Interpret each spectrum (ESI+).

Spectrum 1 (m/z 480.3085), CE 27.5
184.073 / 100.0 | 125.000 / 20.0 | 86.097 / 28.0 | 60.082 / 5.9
Lipid: LPC 15:1 (C23H46NO7P, [M+H]+).
Peak assignments: 60.082 = C3H10N+; 86.097 = C5H12N+; 125.000 = C2H6O4P+; 184.073 = C5H15NO4P+

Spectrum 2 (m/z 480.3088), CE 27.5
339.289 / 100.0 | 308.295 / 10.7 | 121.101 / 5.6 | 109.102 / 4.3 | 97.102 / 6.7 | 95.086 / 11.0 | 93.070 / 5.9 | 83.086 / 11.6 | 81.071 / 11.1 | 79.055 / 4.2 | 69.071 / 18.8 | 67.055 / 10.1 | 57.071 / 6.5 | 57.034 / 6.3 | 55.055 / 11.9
Fragments are those of a lysophosphatidylethanolamine. Mass fits LPE 18:1, C23H46NO7P, as [M+H]+.
Peak assignments: 55.055 = C4H7+; 57.034 = C3H5O+; 57.071 = C4H9+; 67.055 = C5H7+; 69.071 = C5H9+; 79.055 = C6H7+; 81.071 = C6H9+; 83.086 = C6H11+; 93.070 = C7H9+; 95.086 = C7H11+; 97.102 = C7H13+; 109.102 = C8H13+; 121.101 = C9H13+; 308.295 = C20H38NO+

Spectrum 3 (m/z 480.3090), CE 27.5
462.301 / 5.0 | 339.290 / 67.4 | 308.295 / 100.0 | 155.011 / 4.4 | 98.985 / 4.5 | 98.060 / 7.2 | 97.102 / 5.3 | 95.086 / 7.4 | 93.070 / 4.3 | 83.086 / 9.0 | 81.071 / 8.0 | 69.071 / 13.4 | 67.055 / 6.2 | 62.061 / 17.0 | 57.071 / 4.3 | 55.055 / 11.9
[M+H]+ of LPE 18:1, C23H46NO7P (rule-based lipid annotation).
Peak assignments: 55.055 = C4H7+; 57.071 = C4H9+; 62.061 = C2H8NO+; 67.055 = C5H7+; 69.071 = C5H9+; 81.071 = C6H9+; 83.086 = C6H11+; 93.070 = C7H9+; 95.086 = C7H11+; 97.102 = C7H13+; 98.060 = C5H8NO+; 98.985 = H4O4P+; 155.011 = C3H8O5P+; 339.290 = C21H39O3+; 462.301 = C23H45NO6P+

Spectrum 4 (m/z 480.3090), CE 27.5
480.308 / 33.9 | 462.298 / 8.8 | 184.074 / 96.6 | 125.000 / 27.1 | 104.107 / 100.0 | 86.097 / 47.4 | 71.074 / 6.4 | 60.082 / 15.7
Lipid: LPC 15:1 (C23H46NO7P, [M+H]+).
Peak assignments: 60.082 = C3H10N+; 86.097 = C5H12N+; 104.107 = C5H14NO+; 125.000 = C2H6O4P+; 184.074 = C5H15NO4P+; 462.298 = C23H45NO6P+; 480.308 = precursor

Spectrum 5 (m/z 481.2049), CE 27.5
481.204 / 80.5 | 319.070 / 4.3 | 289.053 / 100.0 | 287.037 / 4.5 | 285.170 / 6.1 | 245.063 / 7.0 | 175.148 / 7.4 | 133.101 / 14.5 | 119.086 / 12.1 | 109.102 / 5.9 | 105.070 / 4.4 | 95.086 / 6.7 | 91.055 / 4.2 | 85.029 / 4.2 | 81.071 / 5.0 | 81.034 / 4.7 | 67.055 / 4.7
Ion C22H34NaO10+, likely [M+Na]+ of C22H34O10; structure open.
Peak assignments: 67.055 = C5H7+; 81.034 = C5H5O+; 81.071 = C6H9+; 85.029 = C4H5O2+; 91.055 = C7H7+; 95.086 = C7H11+; 105.070 = C8H9+; 109.102 = C8H13+; 119.086 = C9H11+; 133.101 = C10H13+; 175.148 = C13H19+; 285.170 = C15H25O5+; 289.053 = C9H14NaO9+; 481.204 = precursor

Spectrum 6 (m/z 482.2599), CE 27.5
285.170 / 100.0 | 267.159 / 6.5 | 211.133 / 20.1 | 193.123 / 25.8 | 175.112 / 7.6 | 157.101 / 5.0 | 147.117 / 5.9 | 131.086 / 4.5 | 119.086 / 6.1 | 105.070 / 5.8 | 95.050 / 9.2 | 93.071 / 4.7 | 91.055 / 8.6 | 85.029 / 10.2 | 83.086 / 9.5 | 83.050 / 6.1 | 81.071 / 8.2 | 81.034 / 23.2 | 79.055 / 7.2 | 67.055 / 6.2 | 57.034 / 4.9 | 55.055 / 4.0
Ion C21H40NO11+, likely [M+NH4]+ of C21H36O11; structure open.
Peak assignments: 55.055 = C4H7+; 57.034 = C3H5O+; 67.055 = C5H7+; 79.055 = C6H7+; 81.034 = C5H5O+; 81.071 = C6H9+; 83.050 = C5H7O+; 83.086 = C6H11+; 85.029 = C4H5O2+; 91.055 = C7H7+; 93.071 = C7H9+; 95.050 = C6H7O+; 105.070 = C8H9+; 119.086 = C9H11+; 131.086 = C10H11+; 147.117 = C11H15+; 157.101 = C12H13+; 175.112 = C12H15O+; 193.123 = C12H17O2+; 211.133 = C12H19O3+; 285.170 = C15H25O5+

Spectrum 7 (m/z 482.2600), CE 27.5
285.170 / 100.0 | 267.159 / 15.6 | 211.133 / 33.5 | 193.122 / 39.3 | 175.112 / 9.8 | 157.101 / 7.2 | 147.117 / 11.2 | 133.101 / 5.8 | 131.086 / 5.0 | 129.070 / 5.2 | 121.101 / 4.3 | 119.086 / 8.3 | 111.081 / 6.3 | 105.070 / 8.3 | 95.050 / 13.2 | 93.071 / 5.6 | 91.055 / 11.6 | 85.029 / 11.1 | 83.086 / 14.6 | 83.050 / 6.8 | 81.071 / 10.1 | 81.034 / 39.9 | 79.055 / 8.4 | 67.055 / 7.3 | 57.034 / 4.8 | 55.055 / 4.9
Ion C21H40NO11+, likely [M+NH4]+ of C21H36O11; structure open.
Peak assignments: 55.055 = C4H7+; 57.034 = C3H5O+; 67.055 = C5H7+; 79.055 = C6H7+; 81.034 = C5H5O+; 81.071 = C6H9+; 83.050 = C5H7O+; 83.086 = C6H11+; 85.029 = C4H5O2+; 91.055 = C7H7+; 93.071 = C7H9+; 95.050 = C6H7O+; 105.070 = C8H9+; 111.081 = C7H11O+; 119.086 = C9H11+; 121.101 = C9H13+; 129.070 = C10H9+; 131.086 = C10H11+; 133.101 = C10H13+; 147.117 = C11H15+; 157.101 = C12H13+; 175.112 = C12H15O+; 193.122 = C12H17O2+; 211.133 = C12H19O3+; 285.170 = C15H25O5+

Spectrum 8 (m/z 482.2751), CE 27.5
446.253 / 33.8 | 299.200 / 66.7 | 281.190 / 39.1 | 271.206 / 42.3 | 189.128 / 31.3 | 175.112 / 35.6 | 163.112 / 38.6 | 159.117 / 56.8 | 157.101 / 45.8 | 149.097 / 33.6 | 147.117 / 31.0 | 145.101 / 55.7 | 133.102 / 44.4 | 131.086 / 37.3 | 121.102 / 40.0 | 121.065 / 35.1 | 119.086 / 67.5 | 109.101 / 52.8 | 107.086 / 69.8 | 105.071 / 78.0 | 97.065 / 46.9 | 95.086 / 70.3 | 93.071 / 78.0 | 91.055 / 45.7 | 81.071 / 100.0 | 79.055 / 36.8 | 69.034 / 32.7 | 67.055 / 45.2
Precursor ion composition C25H40NO8+; no structure assigned.
Peak assignments: 67.055 = C5H7+; 69.034 = C4H5O+; 79.055 = C6H7+; 81.071 = C6H9+; 91.055 = C7H7+; 93.071 = C7H9+; 95.086 = C7H11+; 97.065 = C6H9O+; 105.071 = C8H9+; 107.086 = C8H11+; 109.101 = C8H13+; 119.086 = C9H11+; 121.065 = C8H9O+; 121.102 = C9H13+; 131.086 = C10H11+; 133.102 = C10H13+; 145.101 = C11H13+; 147.117 = C11H15+; 149.097 = C10H13O+; 157.101 = C12H13+; 159.117 = C12H15+; 163.112 = C11H15O+; 175.112 = C12H15O+; 189.128 = C13H17O+; 271.206 = C19H27O+

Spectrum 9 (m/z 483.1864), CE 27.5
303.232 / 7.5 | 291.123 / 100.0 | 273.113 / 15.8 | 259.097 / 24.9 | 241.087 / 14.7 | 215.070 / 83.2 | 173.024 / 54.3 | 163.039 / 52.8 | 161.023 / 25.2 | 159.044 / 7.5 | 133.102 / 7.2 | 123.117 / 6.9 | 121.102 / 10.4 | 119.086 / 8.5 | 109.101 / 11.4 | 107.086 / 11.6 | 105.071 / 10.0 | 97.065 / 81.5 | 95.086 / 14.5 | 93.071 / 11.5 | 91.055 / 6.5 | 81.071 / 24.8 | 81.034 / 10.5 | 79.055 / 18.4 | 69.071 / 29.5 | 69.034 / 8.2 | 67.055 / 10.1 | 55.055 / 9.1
Ion C23H31O11+, likely [M+H]+ of C23H30O11; structure open.
Peak assignments: 55.055 = C4H7+; 67.055 = C5H7+; 69.034 = C4H5O+; 69.071 = C5H9+; 79.055 = C6H7+; 81.034 = C5H5O+; 81.071 = C6H9+; 91.055 = C7H7+; 93.071 = C7H9+; 95.086 = C7H11+; 97.065 = C6H9O+; 105.071 = C8H9+; 107.086 = C8H11+; 109.101 = C8H13+; 119.086 = C9H11+; 121.102 = C9H13+; 123.117 = C9H15+; 133.102 = C10H13+; 159.044 = C10H7O2+; 161.023 = C9H5O3+; 163.039 = C9H7O3+; 215.070 = C13H11O3+; 241.087 = C15H13O3+; 259.097 = C15H15O4+; 273.113 = C16H17O4+; 291.123 = C16H19O5+

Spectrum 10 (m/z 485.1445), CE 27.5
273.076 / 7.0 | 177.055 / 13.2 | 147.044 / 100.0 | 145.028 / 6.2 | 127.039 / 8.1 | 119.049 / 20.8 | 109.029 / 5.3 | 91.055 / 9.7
Ion formula C25H25O10+; adduct and structure open. Class: Cinnamic acids and derivatives.
Peak assignments: 91.055 = C7H7+; 109.029 = C6H5O2+; 119.049 = C8H7O+; 127.039 = C6H7O3+; 145.028 = C9H5O2+; 147.044 = C9H7O2+; 177.055 = C10H9O3+

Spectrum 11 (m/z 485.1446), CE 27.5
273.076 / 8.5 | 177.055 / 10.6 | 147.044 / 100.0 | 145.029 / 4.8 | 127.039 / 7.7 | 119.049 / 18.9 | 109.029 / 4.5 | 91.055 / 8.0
Ion formula C25H25O10+; adduct and structure open.
Peak assignments: 91.055 = C7H7+; 109.029 = C6H5O2+; 119.049 = C8H7O+; 127.039 = C6H7O3+; 145.029 = C9H5O2+; 147.044 = C9H7O2+; 177.055 = C10H9O3+
Ranked candidates for C25H24O10 [M+H]+: 4,5-di-O-p-coumaroylquinic acid, O=C(C=Cc1ccc(O)cc1)OC1CC(O)(C(=O)O)CC(O)C1OC(=O)C=Cc1ccc(O)cc1 0.10; something else 0.90

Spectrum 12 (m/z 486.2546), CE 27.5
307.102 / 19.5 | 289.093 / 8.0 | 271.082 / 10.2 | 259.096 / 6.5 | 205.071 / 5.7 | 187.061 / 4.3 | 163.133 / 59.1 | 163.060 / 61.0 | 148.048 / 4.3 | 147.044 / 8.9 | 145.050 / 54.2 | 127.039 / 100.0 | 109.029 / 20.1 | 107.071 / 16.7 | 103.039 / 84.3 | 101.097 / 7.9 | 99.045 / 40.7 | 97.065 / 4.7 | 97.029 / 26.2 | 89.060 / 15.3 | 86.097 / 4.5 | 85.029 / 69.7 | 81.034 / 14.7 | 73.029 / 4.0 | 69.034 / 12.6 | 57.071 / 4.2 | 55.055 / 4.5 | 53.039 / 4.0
Ion C20H40NO12+, likely [M+NH4]+ of C20H36O12; structure open. Class: Saccharolipids.
Peak assignments: 53.039 = C4H5+; 55.055 = C4H7+; 57.071 = C4H9+; 69.034 = C4H5O+; 73.029 = C3H5O2+; 81.034 = C5H5O+; 85.029 = C4H5O2+; 89.060 = C4H9O2+; 97.029 = C5H5O2+; 97.065 = C6H9O+; 99.045 = C5H7O2+; 101.097 = C6H13O+; 103.039 = C4H7O3+; 107.071 = C4H11O3+; 109.029 = C6H5O2+; 127.039 = C6H7O3+; 145.050 = C6H9O4+; 147.044 = C9H7O2+; 163.060 = C6H11O5+; 163.133 = C8H19O3+; 187.061 = C8H11O5+; 205.071 = C8H13O6+

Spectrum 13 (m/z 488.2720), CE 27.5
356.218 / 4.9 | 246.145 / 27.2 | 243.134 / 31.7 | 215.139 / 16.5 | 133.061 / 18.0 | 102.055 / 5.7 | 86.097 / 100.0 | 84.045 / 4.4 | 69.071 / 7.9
Ion C21H38N5O8+, likely [M+H]+ of C21H37N5O8; structure open.
Peak assignments: 69.071 = C5H9+; 84.045 = C4H6NO+; 86.097 = C5H12N+; 102.055 = C4H8NO2+; 133.061 = C4H9N2O3+; 215.139 = C10H19N2O3+; 243.134 = C11H19N2O4+; 246.145 = C10H20N3O4+

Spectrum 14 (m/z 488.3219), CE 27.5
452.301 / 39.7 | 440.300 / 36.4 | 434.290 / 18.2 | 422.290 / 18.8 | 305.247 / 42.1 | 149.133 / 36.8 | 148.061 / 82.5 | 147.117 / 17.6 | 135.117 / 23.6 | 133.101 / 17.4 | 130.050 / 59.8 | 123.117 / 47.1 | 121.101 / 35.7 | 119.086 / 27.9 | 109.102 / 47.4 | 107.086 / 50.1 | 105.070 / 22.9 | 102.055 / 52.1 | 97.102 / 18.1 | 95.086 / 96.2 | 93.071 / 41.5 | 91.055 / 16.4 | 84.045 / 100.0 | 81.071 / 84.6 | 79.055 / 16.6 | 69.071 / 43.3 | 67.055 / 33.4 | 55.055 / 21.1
Ion C25H46NO8+, likely [M+H]+ of C25H45NO8; structure open.
Peak assignments: 55.055 = C4H7+; 67.055 = C5H7+; 69.071 = C5H9+; 79.055 = C6H7+; 81.071 = C6H9+; 84.045 = C4H6NO+; 91.055 = C7H7+; 93.071 = C7H9+; 95.086 = C7H11+; 97.102 = C7H13+; 102.055 = C4H8NO2+; 105.070 = C8H9+; 107.086 = C8H11+; 109.102 = C8H13+; 119.086 = C9H11+; 121.101 = C9H13+; 123.117 = C9H15+; 130.050 = C5H8NO3+; 133.101 = C10H13+; 135.117 = C10H15+; 147.117 = C11H15+; 148.061 = C5H10NO4+; 149.133 = C11H17+; 434.290 = C25H40NO5+; 452.301 = C25H42NO6+

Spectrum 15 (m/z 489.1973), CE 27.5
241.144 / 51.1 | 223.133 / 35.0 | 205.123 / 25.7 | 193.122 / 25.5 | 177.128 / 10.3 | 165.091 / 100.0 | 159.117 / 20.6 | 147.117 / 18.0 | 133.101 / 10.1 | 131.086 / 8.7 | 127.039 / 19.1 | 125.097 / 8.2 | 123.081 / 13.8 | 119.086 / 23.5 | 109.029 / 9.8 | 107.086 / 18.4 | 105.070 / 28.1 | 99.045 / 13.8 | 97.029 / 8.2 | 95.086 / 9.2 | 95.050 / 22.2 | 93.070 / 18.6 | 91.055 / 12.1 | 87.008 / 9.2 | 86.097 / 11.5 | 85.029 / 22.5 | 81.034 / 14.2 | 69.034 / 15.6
Formula C22H32O12 ([M+H]+), rings plus double bonds: 7. No structure assigned.
Peak assignments: 69.034 = C4H5O+; 81.034 = C5H5O+; 85.029 = C4H5O2+; 87.008 = C3H3O3+; 91.055 = C7H7+; 93.070 = C7H9+; 95.050 = C6H7O+; 95.086 = C7H11+; 97.029 = C5H5O2+; 99.045 = C5H7O2+; 105.070 = C8H9+; 107.086 = C8H11+; 109.029 = C6H5O2+; 119.086 = C9H11+; 123.081 = C8H11O+; 125.097 = C8H13O+; 127.039 = C6H7O3+; 131.086 = C10H11+; 133.101 = C10H13+; 147.117 = C11H15+; 159.117 = C12H15+; 165.091 = C10H13O2+; 177.128 = C12H17O+; 193.122 = C12H17O2+; 205.123 = C13H17O2+; 223.133 = C13H19O3+; 241.144 = C13H21O4+

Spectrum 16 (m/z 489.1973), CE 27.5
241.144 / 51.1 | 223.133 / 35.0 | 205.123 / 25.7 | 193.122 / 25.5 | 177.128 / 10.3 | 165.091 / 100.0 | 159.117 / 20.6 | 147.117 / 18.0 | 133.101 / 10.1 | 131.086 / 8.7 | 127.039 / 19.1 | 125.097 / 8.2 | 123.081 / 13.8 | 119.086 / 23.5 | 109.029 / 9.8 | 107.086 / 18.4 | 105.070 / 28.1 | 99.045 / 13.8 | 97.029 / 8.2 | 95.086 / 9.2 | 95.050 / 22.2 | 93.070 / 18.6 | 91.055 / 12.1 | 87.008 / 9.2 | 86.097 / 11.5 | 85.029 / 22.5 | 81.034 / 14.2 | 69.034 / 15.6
Ion C22H33O12+; neutral C22H32O12, RDBE 7; structure open.
Peak assignments: 69.034 = C4H5O+; 81.034 = C5H5O+; 85.029 = C4H5O2+; 87.008 = C3H3O3+; 91.055 = C7H7+; 93.070 = C7H9+; 95.050 = C6H7O+; 95.086 = C7H11+; 97.029 = C5H5O2+; 99.045 = C5H7O2+; 105.070 = C8H9+; 107.086 = C8H11+; 109.029 = C6H5O2+; 119.086 = C9H11+; 123.081 = C8H11O+; 125.097 = C8H13O+; 127.039 = C6H7O3+; 131.086 = C10H11+; 133.101 = C10H13+; 147.117 = C11H15+; 159.117 = C12H15+; 165.091 = C10H13O2+; 177.128 = C12H17O+; 193.122 = C12H17O2+; 205.123 = C13H17O2+; 223.133 = C13H19O3+; 241.144 = C13H21O4+

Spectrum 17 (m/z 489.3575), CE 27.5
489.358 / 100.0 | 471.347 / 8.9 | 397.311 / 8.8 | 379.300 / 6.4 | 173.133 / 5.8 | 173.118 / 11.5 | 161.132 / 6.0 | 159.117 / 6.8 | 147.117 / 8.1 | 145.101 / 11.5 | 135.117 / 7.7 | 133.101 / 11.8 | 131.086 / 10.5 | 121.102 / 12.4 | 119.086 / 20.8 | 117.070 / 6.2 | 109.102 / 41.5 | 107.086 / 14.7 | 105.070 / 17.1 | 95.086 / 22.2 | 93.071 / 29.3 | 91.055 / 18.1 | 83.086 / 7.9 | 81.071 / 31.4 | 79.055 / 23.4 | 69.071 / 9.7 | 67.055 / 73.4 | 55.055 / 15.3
Ion formula C30H49O5+; adduct and structure open.
Peak assignments: 55.055 = C4H7+; 67.055 = C5H7+; 69.071 = C5H9+; 79.055 = C6H7+; 81.071 = C6H9+; 83.086 = C6H11+; 91.055 = C7H7+; 93.071 = C7H9+; 95.086 = C7H11+; 105.070 = C8H9+; 107.086 = C8H11+; 109.102 = C8H13+; 117.070 = C9H9+; 119.086 = C9H11+; 121.102 = C9H13+; 131.086 = C10H11+; 133.101 = C10H13+; 135.117 = C10H15+; 145.101 = C11H13+; 147.117 = C11H15+; 159.117 = C12H15+; 161.132 = C12H17+; 173.118 = C9H17O3+; 173.133 = C13H17+; 379.300 = C27H39O+; 397.311 = C27H41O2+; 489.358 = precursor

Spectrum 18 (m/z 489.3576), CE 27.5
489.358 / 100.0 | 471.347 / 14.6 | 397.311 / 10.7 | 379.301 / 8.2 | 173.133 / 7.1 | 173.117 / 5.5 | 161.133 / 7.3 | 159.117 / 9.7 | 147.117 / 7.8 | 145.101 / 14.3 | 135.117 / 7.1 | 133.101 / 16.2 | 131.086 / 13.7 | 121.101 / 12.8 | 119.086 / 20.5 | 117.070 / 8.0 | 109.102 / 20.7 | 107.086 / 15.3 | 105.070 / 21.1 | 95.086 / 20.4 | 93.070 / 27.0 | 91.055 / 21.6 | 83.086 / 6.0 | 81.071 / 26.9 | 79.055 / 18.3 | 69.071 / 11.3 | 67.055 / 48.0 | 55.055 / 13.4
Ion formula C30H49O5+; adduct and structure open.
Peak assignments: 55.055 = C4H7+; 67.055 = C5H7+; 69.071 = C5H9+; 79.055 = C6H7+; 81.071 = C6H9+; 83.086 = C6H11+; 91.055 = C7H7+; 93.070 = C7H9+; 95.086 = C7H11+; 105.070 = C8H9+; 107.086 = C8H11+; 109.102 = C8H13+; 117.070 = C9H9+; 119.086 = C9H11+; 121.101 = C9H13+; 131.086 = C10H11+; 133.101 = C10H13+; 135.117 = C10H15+; 145.101 = C11H13+; 147.117 = C11H15+; 159.117 = C12H15+; 161.133 = C12H17+; 173.117 = C9H17O3+; 173.133 = C13H17+; 379.301 = C27H39O+; 397.311 = C27H41O2+; 471.347 = C30H47O4+; 489.358 = precursor

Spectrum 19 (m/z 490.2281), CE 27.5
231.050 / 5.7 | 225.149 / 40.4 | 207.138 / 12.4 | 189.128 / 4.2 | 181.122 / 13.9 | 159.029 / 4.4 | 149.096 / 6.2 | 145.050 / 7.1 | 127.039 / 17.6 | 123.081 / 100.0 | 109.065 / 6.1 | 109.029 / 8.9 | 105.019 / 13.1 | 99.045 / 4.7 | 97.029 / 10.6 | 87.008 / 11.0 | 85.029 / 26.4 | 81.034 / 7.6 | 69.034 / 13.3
Ion C22H36NO11+, likely [M+NH4]+ of C22H32O11; structure open.
Peak assignments: 69.034 = C4H5O+; 81.034 = C5H5O+; 85.029 = C4H5O2+; 87.008 = C3H3O3+; 97.029 = C5H5O2+; 99.045 = C5H7O2+; 105.019 = C3H5O4+; 109.029 = C6H5O2+; 109.065 = C7H9O+; 123.081 = C8H11O+; 127.039 = C6H7O3+; 145.050 = C6H9O4+; 149.096 = C10H13O+; 159.029 = C6H7O5+; 181.122 = C11H17O2+; 189.128 = C13H17O+; 207.138 = C13H19O2+; 225.149 = C13H21O3+; 231.050 = C9H11O7+

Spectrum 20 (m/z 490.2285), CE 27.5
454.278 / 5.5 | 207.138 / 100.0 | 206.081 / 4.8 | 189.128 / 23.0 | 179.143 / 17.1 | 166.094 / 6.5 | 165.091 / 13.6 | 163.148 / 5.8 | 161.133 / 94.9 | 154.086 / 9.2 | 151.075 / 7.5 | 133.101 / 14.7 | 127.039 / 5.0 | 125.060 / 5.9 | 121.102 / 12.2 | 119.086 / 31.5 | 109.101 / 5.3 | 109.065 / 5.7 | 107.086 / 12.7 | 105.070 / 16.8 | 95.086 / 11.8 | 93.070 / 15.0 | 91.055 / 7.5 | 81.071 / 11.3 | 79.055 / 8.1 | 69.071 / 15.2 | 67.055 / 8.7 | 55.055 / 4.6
Ion C22H36NO11+, likely [M+NH4]+ of C22H32O11; structure open.
Peak assignments: 55.055 = C4H7+; 67.055 = C5H7+; 69.071 = C5H9+; 79.055 = C6H7+; 81.071 = C6H9+; 91.055 = C7H7+; 93.070 = C7H9+; 95.086 = C7H11+; 105.070 = C8H9+; 107.086 = C8H11+; 109.065 = C7H9O+; 109.101 = C8H13+; 119.086 = C9H11+; 121.102 = C9H13+; 125.060 = C7H9O2+; 127.039 = C6H7O3+; 133.101 = C10H13+; 151.075 = C9H11O2+; 154.086 = C8H12NO2+; 161.133 = C12H17+; 163.148 = C12H19+; 165.091 = C10H13O2+; 179.143 = C12H19O+; 189.128 = C13H17O+; 206.081 = C11H12NO3+; 207.138 = C13H19O2+

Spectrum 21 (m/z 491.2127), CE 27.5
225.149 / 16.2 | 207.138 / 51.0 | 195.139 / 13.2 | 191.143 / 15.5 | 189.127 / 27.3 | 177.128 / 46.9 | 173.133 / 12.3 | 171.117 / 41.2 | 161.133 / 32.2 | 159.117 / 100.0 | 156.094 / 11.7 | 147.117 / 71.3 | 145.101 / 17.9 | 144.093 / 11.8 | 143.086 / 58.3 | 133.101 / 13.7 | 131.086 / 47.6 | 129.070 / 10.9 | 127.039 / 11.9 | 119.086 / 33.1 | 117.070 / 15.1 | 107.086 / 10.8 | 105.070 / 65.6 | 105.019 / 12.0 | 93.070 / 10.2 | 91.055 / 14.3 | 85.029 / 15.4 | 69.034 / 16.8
Ion formula C22H35O12+; adduct and structure open.
Peak assignments: 69.034 = C4H5O+; 85.029 = C4H5O2+; 91.055 = C7H7+; 93.070 = C7H9+; 105.019 = C3H5O4+; 105.070 = C8H9+; 107.086 = C8H11+; 117.070 = C9H9+; 119.086 = C9H11+; 127.039 = C6H7O3+; 129.070 = C10H9+; 131.086 = C10H11+; 133.101 = C10H13+; 143.086 = C11H11+; 144.093 = C11H12+•; 145.101 = C11H13+; 147.117 = C11H15+; 156.094 = C12H12+•; 159.117 = C12H15+; 161.133 = C12H17+; 171.117 = C13H15+; 173.133 = C13H17+; 177.128 = C12H17O+; 189.127 = C13H17O+; 191.143 = C13H19O+; 195.139 = C12H19O2+; 207.138 = C13H19O2+; 225.149 = C13H21O3+

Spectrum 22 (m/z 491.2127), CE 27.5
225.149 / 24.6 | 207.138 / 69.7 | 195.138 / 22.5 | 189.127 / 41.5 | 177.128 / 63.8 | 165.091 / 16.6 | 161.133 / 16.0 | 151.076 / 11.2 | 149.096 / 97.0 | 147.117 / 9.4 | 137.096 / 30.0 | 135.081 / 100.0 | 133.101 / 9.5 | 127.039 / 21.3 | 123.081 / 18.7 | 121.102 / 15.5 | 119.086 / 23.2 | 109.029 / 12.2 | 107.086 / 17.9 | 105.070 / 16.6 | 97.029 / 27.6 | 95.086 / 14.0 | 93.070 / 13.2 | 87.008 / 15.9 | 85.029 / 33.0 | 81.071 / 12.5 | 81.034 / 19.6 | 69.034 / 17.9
Ion formula C22H35O12+; adduct and structure open.
Peak assignments: 69.034 = C4H5O+; 81.034 = C5H5O+; 81.071 = C6H9+; 85.029 = C4H5O2+; 87.008 = C3H3O3+; 93.070 = C7H9+; 95.086 = C7H11+; 97.029 = C5H5O2+; 105.070 = C8H9+; 107.086 = C8H11+; 109.029 = C6H5O2+; 119.086 = C9H11+; 121.102 = C9H13+; 123.081 = C8H11O+; 127.039 = C6H7O3+; 133.101 = C10H13+; 135.081 = C9H11O+; 137.096 = C9H13O+; 147.117 = C11H15+; 149.096 = C10H13O+; 151.076 = C9H11O2+; 161.133 = C12H17+; 165.091 = C10H13O2+; 177.128 = C12H17O+; 189.127 = C13H17O+; 195.138 = C12H19O2+; 207.138 = C13H19O2+; 225.149 = C13H21O3+

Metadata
Organism listed for the study: Canna indica
Mass spectrometer: Q Exactive
Project: Reference metabolome of Canna indica, several tissues, redundant spectra removed
